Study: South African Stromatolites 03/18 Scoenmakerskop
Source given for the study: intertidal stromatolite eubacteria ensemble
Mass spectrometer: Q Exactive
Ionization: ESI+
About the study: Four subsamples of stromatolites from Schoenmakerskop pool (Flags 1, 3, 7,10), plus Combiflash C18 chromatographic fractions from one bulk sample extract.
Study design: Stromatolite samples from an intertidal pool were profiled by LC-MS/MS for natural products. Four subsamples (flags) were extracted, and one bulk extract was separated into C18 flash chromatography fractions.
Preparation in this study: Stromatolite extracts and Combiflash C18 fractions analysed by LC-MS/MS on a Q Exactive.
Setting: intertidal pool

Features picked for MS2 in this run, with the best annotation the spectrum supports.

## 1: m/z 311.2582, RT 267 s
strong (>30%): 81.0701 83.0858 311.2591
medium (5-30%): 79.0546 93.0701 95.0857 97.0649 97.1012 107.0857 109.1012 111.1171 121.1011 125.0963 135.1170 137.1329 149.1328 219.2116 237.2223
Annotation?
Composition C19H35O3+; not identified further. Likely class: Glycerolipids. May be an in-source fragment.
Fragment ions: m/z 311.2591 C19H35O3+ (precursor) | m/z 237.2223 C16H29O+ (loss of C3H6O2) | m/z 219.2116 C16H27+ (loss of C3H8O3) | m/z 149.1328 C11H17+ | m/z 137.1329 C10H17+ | m/z 135.1170 C10H15+ | m/z 125.0963 C8H13O+ | m/z 111.1171 C8H15+ | m/z 109.1012 C8H13+ | m/z 107.0857 C8H11+ | m/z 97.1012 C7H13+ | m/z 97.0649 C6H9O+ | m/z 95.0857 C7H11+ | m/z 93.0701 C7H9+ | m/z 83.0858 C6H11+ | m/z 81.0701 C6H9+ | m/z 79.0546 C6H7+

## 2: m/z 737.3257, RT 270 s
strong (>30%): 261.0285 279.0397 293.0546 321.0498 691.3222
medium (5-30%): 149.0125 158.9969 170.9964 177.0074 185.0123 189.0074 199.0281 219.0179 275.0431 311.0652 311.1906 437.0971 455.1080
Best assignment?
Unassigned.

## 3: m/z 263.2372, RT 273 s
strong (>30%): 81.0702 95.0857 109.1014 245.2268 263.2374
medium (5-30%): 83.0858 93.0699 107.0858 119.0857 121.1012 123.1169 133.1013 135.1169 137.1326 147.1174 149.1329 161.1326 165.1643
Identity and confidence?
Composition C18H31O+; not identified further. Likely class: Fatty Acyls.
Fragment ions: m/z 263.2374 C18H31O+ (precursor) | m/z 245.2268 C18H29+ (loss of H2O) | m/z 165.1643 C12H21+ (loss of C6H10O) | m/z 161.1326 C12H17+ | m/z 149.1329 C11H17+ | m/z 147.1174 C11H15+ | m/z 137.1326 C10H17+ | m/z 135.1169 C10H15+ | m/z 133.1013 C10H13+ | m/z 119.0857 C9H11+ | m/z 109.1014 C8H13+ | m/z 107.0858 C8H11+ | m/z 95.0857 C7H11+ | m/z 93.0699 C7H9+ | m/z 83.0858 C6H11+ | m/z 81.0702 C6H9+

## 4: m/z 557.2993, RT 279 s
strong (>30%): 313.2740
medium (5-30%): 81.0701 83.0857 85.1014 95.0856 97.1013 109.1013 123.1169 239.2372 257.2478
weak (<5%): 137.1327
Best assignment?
C25H49O11S+; most likely C25H48O11S as [M+H]+. No structure assigned. Likely class: Glycerolipids.
Fragment ions: m/z 313.2740 C19H37O3+ | m/z 257.2478 C16H33O2+ | m/z 239.2372 C16H31O+ | m/z 137.1327 C10H17+ | m/z 109.1013 C8H13+ | m/z 97.1013 C7H13+ | m/z 95.0856 C7H11+ | m/z 85.1014 C6H13+ | m/z 83.0857 C6H11+ | m/z 81.0701 C6H9+

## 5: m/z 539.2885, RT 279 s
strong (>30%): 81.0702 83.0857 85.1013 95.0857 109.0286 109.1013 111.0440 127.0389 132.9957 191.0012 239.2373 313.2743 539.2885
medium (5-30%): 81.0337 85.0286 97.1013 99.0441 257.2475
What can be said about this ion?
Composition C25H47O10S+; not identified further. This ion alone may not settle the call.
Fragment ions: m/z 539.2885 C25H47O10S+ (precursor) | m/z 313.2743 C19H37O3+ | m/z 257.2475 C16H33O2+ | m/z 239.2373 C16H31O+ | m/z 191.0012 C6H7O5S+ | m/z 132.9957 C4H5O3S+ | m/z 127.0389 C6H7O3+ | m/z 111.0440 C6H7O2+ | m/z 109.1013 C8H13+ | m/z 109.0286 C6H5O2+ | m/z 99.0441 C5H7O2+ | m/z 97.1013 C7H13+ | m/z 95.0857 C7H11+ | m/z 85.1013 C6H13+ | m/z 85.0286 C4H5O2+ | m/z 83.0857 C6H11+ | m/z 81.0702 C6H9+ | m/z 81.0337 C5H5O+
